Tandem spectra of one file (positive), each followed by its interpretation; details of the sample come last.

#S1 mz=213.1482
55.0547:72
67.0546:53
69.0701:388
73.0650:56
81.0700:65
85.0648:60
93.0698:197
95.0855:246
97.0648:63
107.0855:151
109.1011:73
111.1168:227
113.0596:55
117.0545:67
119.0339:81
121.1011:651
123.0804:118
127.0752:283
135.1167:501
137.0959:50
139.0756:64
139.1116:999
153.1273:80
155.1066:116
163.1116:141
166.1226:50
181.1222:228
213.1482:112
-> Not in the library, but it fragments like Methyl jasmonate (CCC=CCC1C(=O)CCC1CC(=O)OC) offset by -12.0000 = -C. So [M+H]+ of C12H20O3. The formula is firmer than the structure. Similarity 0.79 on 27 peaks. Elutes at 2.7 min.
Annotated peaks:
  m/z 55.0547 C4H7+ loss of C8H14O3
  m/z 67.0546 C5H7+ loss of C7H14O3
  m/z 69.0701 C5H9+ loss of C7H12O3
  m/z 73.0650 C4H9O+ loss of C8H12O2
  m/z 81.0700 C6H9+ loss of C6H12O3
  m/z 85.0648 C5H9O+ loss of C7H12O2
  m/z 93.0698 C7H9+ loss of C5H12O3
  m/z 95.0855 C7H11+ loss of C5H10O3
  m/z 97.0648 C6H9O+ loss of C6H12O2
  m/z 107.0855 C8H11+ loss of C4H10O3
  m/z 109.1011 C8H13+ loss of C4H8O3
  m/z 111.1168 C8H15+ loss of C4H6O3
  m/z 121.1011 C9H13+ loss of C3H8O3
  m/z 123.0804 C8H11O+ loss of C4H10O2
  m/z 135.1167 C10H15+ loss of C2H6O3
  m/z 137.0959 C9H13O+ loss of C3H8O2
  m/z 139.0756 C8H11O2+ loss of C4H10O
  m/z 139.1116 C9H15O+ loss of C3H6O2
  m/z 153.1273 C10H17O+ loss of C2H4O2
  m/z 163.1116 C11H15O+ loss of CH6O2
  m/z 181.1222 C11H17O2+ loss of CH4O
  m/z 213.1482 C12H21O3+ (precursor)

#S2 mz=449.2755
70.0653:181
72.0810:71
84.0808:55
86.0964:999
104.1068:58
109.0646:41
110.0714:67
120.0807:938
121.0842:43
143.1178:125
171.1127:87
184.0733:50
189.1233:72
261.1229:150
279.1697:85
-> Ion C23H37N4O5+, likely [M+H]+ of C23H36N4O5; structure open. Elutes at 2.4 min.
Annotated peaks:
  m/z 70.0653 C4H8N+
  m/z 72.0810 C4H10N+
  m/z 84.0808 C5H10N+
  m/z 86.0964 C5H12N+
  m/z 104.1068 C5H14NO+
  m/z 109.0646 C7H9O+
  m/z 110.0714 C5H8N3+
  m/z 120.0807 C8H10N+
  m/z 143.1178 C7H15N2O+
  m/z 171.1127 C8H15N2O2+
  m/z 189.1233 C8H17N2O3+
  m/z 261.1229 C14H17N2O3+ loss of C9H20N2O2
  m/z 279.1697 C15H23N2O3+ loss of C8H14N2O2

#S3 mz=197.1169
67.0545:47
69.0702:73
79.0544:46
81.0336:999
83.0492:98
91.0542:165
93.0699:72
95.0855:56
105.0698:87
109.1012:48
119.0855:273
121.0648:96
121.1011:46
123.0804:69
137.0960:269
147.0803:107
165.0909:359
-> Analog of Methyl jasmonate (CCC=CCC1C(=O)CCC1CC(=O)OC); mass difference -28.0313, -C2H4. Likely C11H16O3, observed as [M+H]+. The scaffold is a hypothesis. Elutes at 2.5 min.
Annotated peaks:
  m/z 67.0545 C5H7+ loss of C6H10O3
  m/z 69.0702 C5H9+ loss of C6H8O3
  m/z 79.0544 C6H7+ loss of C5H10O3
  m/z 81.0336 C5H5O+ loss of C6H12O2
  m/z 83.0492 C5H7O+ loss of C6H10O2
  m/z 91.0542 C7H7+ loss of C4H10O3
  m/z 93.0699 C7H9+ loss of C4H8O3
  m/z 95.0855 C7H11+ loss of C4H6O3
  m/z 105.0698 C8H9+ loss of C3H8O3
  m/z 109.1012 C8H13+ loss of C3H4O3
  m/z 119.0855 C9H11+ loss of C2H6O3
  m/z 121.0648 C8H9O+ loss of C3H8O2
  m/z 121.1011 C9H13+ loss of C2H4O3
  m/z 123.0804 C8H11O+ loss of C3H6O2
  m/z 137.0960 C9H13O+ loss of C2H4O2
  m/z 147.0803 C10H11O+ loss of CH6O2
  m/z 165.0909 C10H13O2+ loss of CH4O

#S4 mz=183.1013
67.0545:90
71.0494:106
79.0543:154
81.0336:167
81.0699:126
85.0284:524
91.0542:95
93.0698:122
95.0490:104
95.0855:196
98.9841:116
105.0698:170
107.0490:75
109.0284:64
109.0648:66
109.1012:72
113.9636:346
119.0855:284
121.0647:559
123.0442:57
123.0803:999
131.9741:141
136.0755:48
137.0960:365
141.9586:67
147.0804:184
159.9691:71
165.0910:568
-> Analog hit: 3-hydroxy-4-decenoic acid | CCCCCC=CC(O)CC(=O)O | [M+H-H2O]+ | delta +13.9793 | +O -H2. That gives C10H15O3+. Treat the relationship as a lead only. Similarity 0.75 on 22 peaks. Elutes at 2.4 min.
Annotated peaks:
  m/z 67.0545 C5H7+ loss of C5H8O3
  m/z 71.0494 C4H7O+ loss of C6H8O2
  m/z 79.0543 C6H7+ loss of C4H8O3
  m/z 81.0336 C5H5O+ loss of C5H10O2
  m/z 81.0699 C6H9+ loss of C4H6O3
  m/z 85.0284 C4H5O2+ loss of C6H10O
  m/z 91.0542 C7H7+ loss of C3H8O3
  m/z 93.0698 C7H9+ loss of C3H6O3
  m/z 95.0490 C6H7O+ loss of C4H8O2
  m/z 95.0855 C7H11+ loss of C3H4O3
  m/z 105.0698 C8H9+ loss of C2H6O3
  m/z 107.0490 C7H7O+ loss of C3H8O2
  m/z 109.0284 C6H5O2+ loss of C4H10O
  m/z 109.0648 C7H9O+ loss of C3H6O2
  m/z 109.1012 C8H13+ loss of C2H2O3
  m/z 121.0647 C8H9O+ loss of C2H6O2
  m/z 123.0442 C7H7O2+ loss of C3H8O
  m/z 123.0803 C8H11O+ loss of C2H4O2
  m/z 137.0960 C9H13O+ loss of CH2O2
  m/z 147.0804 C10H11O+ loss of 2 H2O
  m/z 165.0910 C10H13O2+ loss of H2O

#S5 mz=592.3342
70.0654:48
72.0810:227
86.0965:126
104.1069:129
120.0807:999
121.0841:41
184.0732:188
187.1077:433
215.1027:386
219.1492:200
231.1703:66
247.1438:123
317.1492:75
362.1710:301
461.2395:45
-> Ion C29H46N5O8+, likely [M+H]+ of C29H45N5O8; structure open. Elutes at 2.6 min.
Annotated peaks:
  m/z 70.0654 C4H8N+
  m/z 72.0810 C4H10N+
  m/z 86.0965 C5H12N+
  m/z 104.1069 C5H14NO+
  m/z 120.0807 C8H10N+
  m/z 187.1077 C8H15N2O3+
  m/z 215.1027 C9H15N2O4+
  m/z 219.1492 C13H19N2O+
  m/z 231.1703 C11H23N2O3+
  m/z 247.1438 C14H19N2O2+
  m/z 317.1492 C17H21N2O4+
  m/z 362.1710 C18H24N3O5+
  m/z 461.2395 C23H33N4O6+ loss of C6H13NO2
Candidates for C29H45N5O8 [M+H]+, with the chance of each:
  0.05 CCC(C)C(NC(=O)C(NC(=O)C(Cc1ccccc1)NC(=O)C(NC(=O)C(N)CC(=O)O)C(C)C)C(C)C)C(=O)O (in silico)
  0.05 CC(C)CC(NC(=O)C(NC(=O)C(Cc1ccccc1)NC(=O)C(NC(=O)C(N)CC(=O)O)C(C)C)C(C)C)C(=O)O (in silico)
  0.90 not listed

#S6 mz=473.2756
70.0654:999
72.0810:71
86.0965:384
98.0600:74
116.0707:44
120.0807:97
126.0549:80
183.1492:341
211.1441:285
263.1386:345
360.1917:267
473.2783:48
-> Ion C25H37N4O5+, likely [M+H]+ of C25H36N4O5; structure open. Elutes at 2.3 min.
Annotated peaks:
  m/z 70.0654 C4H8N+
  m/z 72.0810 C4H10N+
  m/z 86.0965 C5H12N+
  m/z 98.0600 C5H8NO+
  m/z 116.0707 C5H10NO2+
  m/z 120.0807 C8H10N+
  m/z 126.0549 C6H8NO2+
  m/z 183.1492 C10H19N2O+
  m/z 211.1441 C11H19N2O2+
  m/z 263.1386 C14H19N2O3+
  m/z 360.1917 C19H26N3O4+ loss of C6H11NO
  m/z 473.2783 C25H37N4O5+ (precursor)
Candidates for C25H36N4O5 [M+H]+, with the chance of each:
  0.12 CCC(C)C(N)C(=O)N1CCCC1C(=O)N1CCCC1C(=O)NC(Cc1ccccc1)C(=O)O (in silico)
  0.06 CC(C)CC(N)C(=O)N1CCCC1C(=O)N1CCCC1C(=O)NC(Cc1ccccc1)C(=O)O (in silico)
  0.82 not listed

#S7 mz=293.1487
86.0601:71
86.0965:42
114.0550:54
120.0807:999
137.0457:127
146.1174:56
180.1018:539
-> Ion C15H21N2O4+, likely [M+H]+ of C15H20N2O4; structure open. Elutes at 2.4 min.
Annotated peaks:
  m/z 86.0601 C4H8NO+
  m/z 86.0965 C5H12N+
  m/z 114.0550 C5H8NO2+ loss of C10H13NO2
  m/z 120.0807 C8H10N+ loss of C7H11NO4
  m/z 146.1174 C7H16NO2+ loss of C8H5NO2
  m/z 180.1018 C10H14NO2+ loss of C5H7NO2
Candidates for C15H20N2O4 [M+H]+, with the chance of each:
  0.23 COC(=O)C(Cc1ccccc1)NC(=O)C(C)NC(C)=O (in silico)
  0.77 not listed

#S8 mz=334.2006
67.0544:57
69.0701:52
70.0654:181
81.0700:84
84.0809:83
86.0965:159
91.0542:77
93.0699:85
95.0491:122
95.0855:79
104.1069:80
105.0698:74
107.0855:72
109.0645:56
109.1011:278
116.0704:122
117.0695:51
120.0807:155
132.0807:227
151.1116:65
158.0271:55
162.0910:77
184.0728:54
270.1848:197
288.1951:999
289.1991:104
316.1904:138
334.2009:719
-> Ion C19H28NO4+, likely [M+H]+ of C19H27NO4; structure open. Elutes at 2.3 min.
Annotated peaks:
  m/z 67.0544 C5H7+
  m/z 69.0701 C5H9+
  m/z 70.0654 C4H8N+
  m/z 81.0700 C6H9+
  m/z 84.0809 C5H10N+
  m/z 86.0965 C5H12N+
  m/z 91.0542 C7H7+
  m/z 93.0699 C7H9+
  m/z 95.0491 C6H7O+
  m/z 95.0855 C7H11+
  m/z 104.1069 C5H14NO+
  m/z 105.0698 C8H9+
  m/z 107.0855 C8H11+
  m/z 109.0645 C7H9O+
  m/z 109.1011 C8H13+
  m/z 116.0704 C5H10NO2+
  m/z 117.0695 C9H9+
  m/z 120.0807 C8H10N+
  m/z 132.0807 C9H10N+
  m/z 151.1116 C10H15O+ loss of C9H13NO3
  m/z 162.0910 C10H12NO+ loss of C9H16O3
  m/z 270.1848 C18H24NO+ loss of CH2O2 + H2O
  m/z 288.1951 C18H26NO2+ loss of CH2O2
  m/z 316.1904 C19H26NO3+ loss of H2O
  m/z 334.2009 C19H28NO4+ (precursor)

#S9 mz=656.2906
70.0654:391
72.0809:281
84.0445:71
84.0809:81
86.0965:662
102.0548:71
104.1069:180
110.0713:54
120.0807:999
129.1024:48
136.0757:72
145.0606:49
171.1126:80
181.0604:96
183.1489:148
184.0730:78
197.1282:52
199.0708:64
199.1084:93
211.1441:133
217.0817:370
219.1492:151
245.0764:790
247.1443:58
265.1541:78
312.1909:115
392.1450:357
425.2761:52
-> Ion C32H42N5O10+, likely [M+H]+ of C32H41N5O10; structure open. Elutes at 2.5 min.
Annotated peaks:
  m/z 70.0654 C4H8N+
  m/z 72.0809 C4H10N+
  m/z 84.0445 C4H6NO+
  m/z 84.0809 C5H10N+
  m/z 86.0965 C5H12N+
  m/z 102.0548 C4H8NO2+
  m/z 104.1069 C5H14NO+
  m/z 110.0713 C5H8N3+
  m/z 120.0807 C8H10N+
  m/z 129.1024 C6H13N2O+
  m/z 136.0757 C8H10NO+
  m/z 145.0606 C5H9N2O3+
  m/z 171.1126 C8H15N2O2+
  m/z 181.0604 C8H9N2O3+
  m/z 183.1489 C10H19N2O+
  m/z 197.1282 C10H17N2O2+
  m/z 199.0708 C8H11N2O4+
  m/z 199.1084 C9H15N2O3+
  m/z 211.1441 C11H19N2O2+
  m/z 217.0817 C8H13N2O5+
  m/z 219.1492 C13H19N2O+
  m/z 245.0764 C9H13N2O6+
  m/z 247.1443 C14H19N2O2+
  m/z 265.1541 C14H21N2O3+
  m/z 312.1909 C15H26N3O4+
  m/z 392.1450 C18H22N3O7+
Candidates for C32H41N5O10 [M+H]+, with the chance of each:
  0.22 CC(C)C(NC(=O)C(Cc1ccccc1)NC(=O)C(CCC(=O)O)NC(=O)C(N)CC(=O)O)C(=O)NC(Cc1ccccc1)C(=O)O (in silico)
  0.78 not listed

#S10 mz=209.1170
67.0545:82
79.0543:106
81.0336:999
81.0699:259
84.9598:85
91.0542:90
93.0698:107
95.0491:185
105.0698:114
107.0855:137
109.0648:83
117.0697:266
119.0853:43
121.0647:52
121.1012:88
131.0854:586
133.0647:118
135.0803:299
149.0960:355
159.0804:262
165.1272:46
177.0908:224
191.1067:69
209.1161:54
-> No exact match. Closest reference: Methyl jasmonate, CCC=CCC1C(=O)CCC1CC(=O)OC ([M+H]+ 225.1485), shifted by -16.0313 (-CH4). Formula C12H16O3, [M+H]+. The formula is firmer than the structure. Elutes at 2.7 min.
Annotated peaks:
  m/z 67.0545 C5H7+ loss of C7H10O3
  m/z 79.0543 C6H7+ loss of C6H10O3
  m/z 81.0336 C5H5O+ loss of C7H12O2
  m/z 81.0699 C6H9+ loss of C6H8O3
  m/z 91.0542 C7H7+ loss of C5H10O3
  m/z 93.0698 C7H9+ loss of C5H8O3
  m/z 95.0491 C6H7O+ loss of C6H10O2
  m/z 105.0698 C8H9+ loss of C4H8O3
  m/z 107.0855 C8H11+ loss of C4H6O3
  m/z 109.0648 C7H9O+ loss of C5H8O2
  m/z 117.0697 C9H9+ loss of C3H8O3
  m/z 119.0853 C9H11+ loss of C3H6O3
  m/z 121.1012 C9H13+ loss of C3H4O3
  m/z 131.0854 C10H11+ loss of C2H6O3
  m/z 133.0647 C9H9O+ loss of C3H8O2
  m/z 135.0803 C9H11O+ loss of C3H6O2
  m/z 149.0960 C10H13O+ loss of C2H4O2
  m/z 159.0804 C11H11O+ loss of CH6O2
  m/z 165.1272 C11H17O+ loss of CO2
  m/z 177.0908 C11H13O2+ loss of CH4O
  m/z 191.1067 C12H15O2+ loss of H2O
  m/z 209.1161 C12H17O3+ (precursor)

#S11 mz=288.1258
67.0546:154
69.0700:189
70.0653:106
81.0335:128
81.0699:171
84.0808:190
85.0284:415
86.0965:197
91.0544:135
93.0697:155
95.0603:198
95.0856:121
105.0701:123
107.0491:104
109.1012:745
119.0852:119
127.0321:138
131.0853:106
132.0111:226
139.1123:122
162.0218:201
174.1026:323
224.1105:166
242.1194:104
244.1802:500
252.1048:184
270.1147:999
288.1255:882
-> The ion is C13H22NO4S+. Elutes at 2.5 min.
Annotated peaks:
  m/z 67.0546 C5H7+
  m/z 69.0700 C5H9+
  m/z 70.0653 C4H8N+
  m/z 81.0335 C5H5O+
  m/z 81.0699 C6H9+
  m/z 84.0808 C5H10N+
  m/z 85.0284 C4H5O2+
  m/z 86.0965 C5H12N+
  m/z 91.0544 C7H7+ loss of C6H15NO4S
  m/z 93.0697 C7H9+ loss of C6H13NO4S
  m/z 95.0856 C7H11+ loss of C6H11NO4S
  m/z 105.0701 C8H9+ loss of C5H13NO4S
  m/z 107.0491 C7H7O+ loss of C6H15NO3S
  m/z 109.1012 C8H13+ loss of C5H9NO4S
  m/z 119.0852 C9H11+ loss of C4H11NO4S
  m/z 131.0853 C10H11+ loss of C3H11NO4S
  m/z 132.0111 C4H6NO2S+ loss of C9H16O2
  m/z 139.1123 C9H15O+ loss of C4H7NO3S
  m/z 162.0218 C5H8NO3S+ loss of C8H14O
  m/z 224.1105 C12H18NOS+ loss of CH2O2 + H2O
  m/z 252.1048 C13H18NO2S+ loss of 2 H2O
  m/z 270.1147 C13H20NO3S+ loss of H2O
  m/z 288.1255 C13H22NO4S+ (precursor)

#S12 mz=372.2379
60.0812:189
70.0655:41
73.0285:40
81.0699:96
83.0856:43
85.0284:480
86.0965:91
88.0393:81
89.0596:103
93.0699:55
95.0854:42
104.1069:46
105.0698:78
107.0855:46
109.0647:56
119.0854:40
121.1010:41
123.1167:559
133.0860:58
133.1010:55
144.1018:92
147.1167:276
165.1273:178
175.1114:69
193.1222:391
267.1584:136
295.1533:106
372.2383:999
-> Lipid: CAR 12:2;O2 (C19H33NO6, [M+H]+). The places of the oxygens and of any double bond are not determined. Elutes at 2.5 min.
Annotated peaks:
  m/z 60.0812 C3H10N+
  m/z 70.0655 C4H8N+
  m/z 73.0285 C3H5O2+
  m/z 81.0699 C6H9+
  m/z 83.0856 C6H11+
  m/z 85.0284 C4H5O2+
  m/z 86.0965 C5H12N+
  m/z 88.0393 C3H6NO2+
  m/z 89.0596 C4H9O2+
  m/z 93.0699 C7H9+
  m/z 95.0854 C7H11+
  m/z 104.1069 C5H14NO+
  m/z 105.0698 C8H9+
  m/z 107.0855 C8H11+
  m/z 109.0647 C7H9O+
  m/z 119.0854 C9H11+
  m/z 121.1010 C9H13+
  m/z 123.1167 C9H15+
  m/z 133.0860 C6H13O3+
  m/z 133.1010 C10H13+
  m/z 144.1018 C7H14NO2+
  m/z 147.1167 C11H15+
  m/z 165.1273 C11H17O+
  m/z 175.1114 C12H15O+ loss of C7H19NO5
  m/z 193.1222 C12H17O2+ loss of C7H17NO4
  m/z 267.1584 C15H23O4+ loss of C4H11NO2
  m/z 295.1533 C16H23O5+ loss of C3H11NO
  m/z 372.2383 C19H34NO6+ (precursor)

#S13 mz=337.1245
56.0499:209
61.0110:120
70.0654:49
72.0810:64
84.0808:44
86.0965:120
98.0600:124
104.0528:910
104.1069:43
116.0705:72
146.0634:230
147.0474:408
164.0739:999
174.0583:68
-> Ion C13H25N2O4S2+, likely [M+H]+ of C13H24N2O4S2; structure open. Elutes at 2.4 min.
Annotated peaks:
  m/z 56.0499 C3H6N+
  m/z 61.0110 C2H5S+
  m/z 70.0654 C4H8N+
  m/z 72.0810 C4H10N+
  m/z 84.0808 C5H10N+
  m/z 86.0965 C5H12N+
  m/z 98.0600 C5H8NO+
  m/z 104.0528 C4H10NS+
  m/z 104.1069 C5H14NO+
  m/z 116.0705 C5H10NO2+
  m/z 146.0634 C6H12NOS+ loss of C7H13NO3S
  m/z 147.0474 C6H11O2S+ loss of C7H14N2O2S
  m/z 164.0739 C6H14NO2S+ loss of C7H11NO2S
  m/z 174.0583 C7H12NO2S+ loss of C6H13NO2S
Candidates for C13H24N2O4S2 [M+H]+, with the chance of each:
  0.20 COC(=O)C(CCSC)NC(=O)C(CCSC)NC(C)=O (in silico)
  0.80 not listed

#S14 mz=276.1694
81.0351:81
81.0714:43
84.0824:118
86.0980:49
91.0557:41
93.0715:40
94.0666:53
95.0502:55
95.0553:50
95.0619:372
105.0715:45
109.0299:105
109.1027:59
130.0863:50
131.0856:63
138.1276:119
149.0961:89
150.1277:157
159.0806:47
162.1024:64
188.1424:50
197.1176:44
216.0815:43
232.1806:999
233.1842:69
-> The ion is C15H22N3O2+. Elutes at 2.5 min.
Annotated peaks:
  m/z 130.0863 C6H12NO2+ loss of C9H10N2
  m/z 131.0856 C10H11+ loss of C5H11N3O2
  m/z 138.1276 C9H16N+ loss of C6H6N2O2
  m/z 149.0961 C10H13O+ loss of C5H9N3O
  m/z 150.1277 C10H16N+ loss of C5H6N2O2
  m/z 159.0806 C11H11O+ loss of C4H11N3O
  m/z 162.1024 C9H12N3+ loss of C6H10O2
  m/z 188.1424 C13H18N+ loss of C2H4N2O2
  m/z 232.1806 C14H22N3+ loss of CO2
Candidates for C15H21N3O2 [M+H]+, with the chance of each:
  0.12 CCCCCc1cccn1C(Cc1cnc[nH]1)C(=O)O (in silico)
  0.88 not listed

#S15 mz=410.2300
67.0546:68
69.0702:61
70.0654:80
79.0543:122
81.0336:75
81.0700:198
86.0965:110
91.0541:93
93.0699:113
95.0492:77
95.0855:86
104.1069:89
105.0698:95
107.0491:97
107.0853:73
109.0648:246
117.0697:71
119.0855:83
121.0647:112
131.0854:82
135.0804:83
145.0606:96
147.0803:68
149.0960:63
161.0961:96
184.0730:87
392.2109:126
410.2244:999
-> [M+H]+ of LPC 10:1, C18H36NO7P (rule-based lipid annotation). Elutes at 2.6 min.
Annotated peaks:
  m/z 67.0546 C5H7+
  m/z 69.0702 C5H9+
  m/z 70.0654 C4H8N+
  m/z 79.0543 C6H7+
  m/z 81.0336 C5H5O+
  m/z 81.0700 C6H9+
  m/z 86.0965 C5H12N+
  m/z 91.0541 C7H7+
  m/z 93.0699 C7H9+
  m/z 95.0492 C6H7O+
  m/z 95.0855 C7H11+
  m/z 104.1069 C5H14NO+
  m/z 105.0698 C8H9+
  m/z 107.0491 C7H7O+
  m/z 107.0853 C8H11+
  m/z 109.0648 C7H9O+
  m/z 117.0697 C9H9+
  m/z 119.0855 C9H11+
  m/z 121.0647 C8H9O+
  m/z 131.0854 C10H11+
  m/z 135.0804 C9H11O+
  m/z 147.0803 C10H11O+
  m/z 149.0960 C10H13O+
  m/z 161.0961 C11H13O+
  m/z 184.0730 C5H15NO4P+

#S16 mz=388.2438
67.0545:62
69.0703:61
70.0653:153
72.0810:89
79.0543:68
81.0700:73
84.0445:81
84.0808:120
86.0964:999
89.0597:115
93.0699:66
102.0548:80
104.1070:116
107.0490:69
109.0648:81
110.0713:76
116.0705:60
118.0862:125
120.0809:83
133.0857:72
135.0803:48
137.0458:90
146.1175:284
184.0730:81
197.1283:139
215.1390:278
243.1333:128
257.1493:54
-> Ion C18H34N3O6+, likely [M+H]+ of C18H33N3O6; structure open. Likely class: Polypeptides. Elutes at 2.3 min.
Annotated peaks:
  m/z 67.0545 C5H7+
  m/z 69.0703 C5H9+
  m/z 70.0653 C4H8N+
  m/z 72.0810 C4H10N+
  m/z 79.0543 C6H7+
  m/z 81.0700 C6H9+
  m/z 84.0445 C4H6NO+
  m/z 84.0808 C5H10N+
  m/z 86.0964 C5H12N+
  m/z 89.0597 C4H9O2+
  m/z 93.0699 C7H9+
  m/z 102.0548 C4H8NO2+
  m/z 104.1070 C5H14NO+
  m/z 107.0490 C7H7O+
  m/z 109.0648 C7H9O+
  m/z 110.0713 C5H8N3+
  m/z 116.0705 C5H10NO2+
  m/z 118.0862 C5H12NO2+
  m/z 120.0809 C8H10N+
  m/z 133.0857 C6H13O3+
  m/z 135.0803 C9H11O+
  m/z 146.1175 C7H16NO2+
  m/z 197.1283 C10H17N2O2+ loss of C8H17NO4
  m/z 215.1390 C10H19N2O3+ loss of C8H15NO3
  m/z 243.1333 C11H19N2O4+ loss of C7H15NO2
  m/z 257.1493 C12H21N2O4+ loss of C6H13NO2

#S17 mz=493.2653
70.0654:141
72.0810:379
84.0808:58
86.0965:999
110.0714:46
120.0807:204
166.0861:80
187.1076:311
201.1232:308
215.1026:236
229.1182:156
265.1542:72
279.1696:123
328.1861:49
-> Ion C24H37N4O7+, likely [M+H]+ of C24H36N4O7; structure open. Elutes at 2.3 min.
Annotated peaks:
  m/z 70.0654 C4H8N+
  m/z 72.0810 C4H10N+
  m/z 84.0808 C5H10N+
  m/z 86.0965 C5H12N+
  m/z 110.0714 C5H8N3+
  m/z 120.0807 C8H10N+
  m/z 166.0861 C9H12NO2+
  m/z 187.1076 C8H15N2O3+
  m/z 201.1232 C9H17N2O3+
  m/z 215.1026 C9H15N2O4+
  m/z 229.1182 C10H17N2O4+
  m/z 265.1542 C14H21N2O3+
  m/z 279.1696 C15H23N2O3+
  m/z 328.1861 C15H26N3O5+ loss of C9H11NO2

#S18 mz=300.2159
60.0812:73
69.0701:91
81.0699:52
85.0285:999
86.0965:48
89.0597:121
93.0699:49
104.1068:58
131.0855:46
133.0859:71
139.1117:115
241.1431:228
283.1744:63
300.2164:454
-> Fragments are those of a acylcarnitine. Mass fits CAR 9:1, C16H29NO4, as [M+H]+. Elutes at 2.7 min.
Annotated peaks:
  m/z 60.0812 C3H10N+
  m/z 69.0701 C5H9+
  m/z 81.0699 C6H9+
  m/z 85.0285 C4H5O2+
  m/z 86.0965 C5H12N+
  m/z 93.0699 C7H9+
  m/z 104.1068 C5H14NO+ loss of C11H16O3
  m/z 131.0855 C10H11+ loss of C6H19NO4
  m/z 139.1117 C9H15O+ loss of C7H15NO3
  m/z 241.1431 C13H21O4+ loss of C3H9N
  m/z 300.2164 C16H30NO4+ (precursor)

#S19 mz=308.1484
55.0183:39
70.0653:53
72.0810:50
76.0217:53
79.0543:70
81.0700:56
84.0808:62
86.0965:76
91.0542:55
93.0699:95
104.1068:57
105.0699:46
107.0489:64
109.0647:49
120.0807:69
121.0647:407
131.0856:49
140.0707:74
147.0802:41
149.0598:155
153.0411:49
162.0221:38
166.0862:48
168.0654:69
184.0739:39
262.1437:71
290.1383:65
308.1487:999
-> Ion C16H22NO5+, likely [M+H]+ of C16H21NO5; structure open. Elutes at 2.4 min.
Annotated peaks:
  m/z 55.0183 C3H3O+
  m/z 70.0653 C4H8N+
  m/z 72.0810 C4H10N+
  m/z 79.0543 C6H7+
  m/z 81.0700 C6H9+
  m/z 84.0808 C5H10N+
  m/z 86.0965 C5H12N+
  m/z 91.0542 C7H7+
  m/z 93.0699 C7H9+
  m/z 104.1068 C5H14NO+
  m/z 105.0699 C8H9+
  m/z 107.0489 C7H7O+
  m/z 109.0647 C7H9O+ loss of C9H13NO4
  m/z 120.0807 C8H10N+ loss of C8H12O5
  m/z 121.0647 C8H9O+ loss of C8H13NO4
  m/z 131.0856 C10H11+ loss of C6H11NO5
  m/z 140.0707 C7H10NO2+ loss of C9H12O3
  m/z 147.0802 C10H11O+ loss of C6H11NO4
  m/z 149.0598 C9H9O2+ loss of C7H13NO3
  m/z 153.0411 C7H7NO3+•
  m/z 166.0862 C9H12NO2+ loss of C7H10O3
  m/z 168.0654 C8H10NO3+ loss of C8H12O2
  m/z 262.1437 C15H20NO3+ loss of CH2O2
  m/z 290.1383 C16H20NO4+ loss of H2O
  m/z 308.1487 C16H22NO5+ (precursor)

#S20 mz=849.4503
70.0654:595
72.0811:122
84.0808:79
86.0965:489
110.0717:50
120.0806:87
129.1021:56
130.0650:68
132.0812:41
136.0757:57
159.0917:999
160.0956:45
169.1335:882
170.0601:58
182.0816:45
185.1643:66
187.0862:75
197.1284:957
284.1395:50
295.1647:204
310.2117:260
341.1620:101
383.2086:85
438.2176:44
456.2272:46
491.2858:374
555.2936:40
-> Ion C43H61N8O10+, likely [M+H]+ of C43H60N8O10; structure open. Elutes at 2.6 min.
Annotated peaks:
  m/z 70.0654 C4H8N+
  m/z 72.0811 C4H10N+
  m/z 84.0808 C5H10N+
  m/z 86.0965 C5H12N+
  m/z 110.0717 C5H8N3+
  m/z 120.0806 C8H10N+
  m/z 129.1021 C6H13N2O+
  m/z 130.0650 C9H8N+
  m/z 132.0812 C9H10N+
  m/z 136.0757 C8H10NO+
  m/z 159.0917 C10H11N2+
  m/z 169.1335 C9H17N2O+
  m/z 170.0601 C11H8NO+
  m/z 182.0816 C9H12NO3+
  m/z 185.1643 C10H21N2O+
  m/z 187.0862 C11H11N2O+
  m/z 197.1284 C10H17N2O2+
  m/z 284.1395 C16H18N3O2+
  m/z 295.1647 C15H23N2O4+
  m/z 310.2117 C16H28N3O3+
  m/z 383.2086 C21H27N4O3+

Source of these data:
Source given for the study: environmental samples
MS platform: Q Exactive
Preparation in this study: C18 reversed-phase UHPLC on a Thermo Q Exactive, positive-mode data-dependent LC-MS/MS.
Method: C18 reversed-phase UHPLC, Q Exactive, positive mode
Data set: EMP 500 Metabolomics
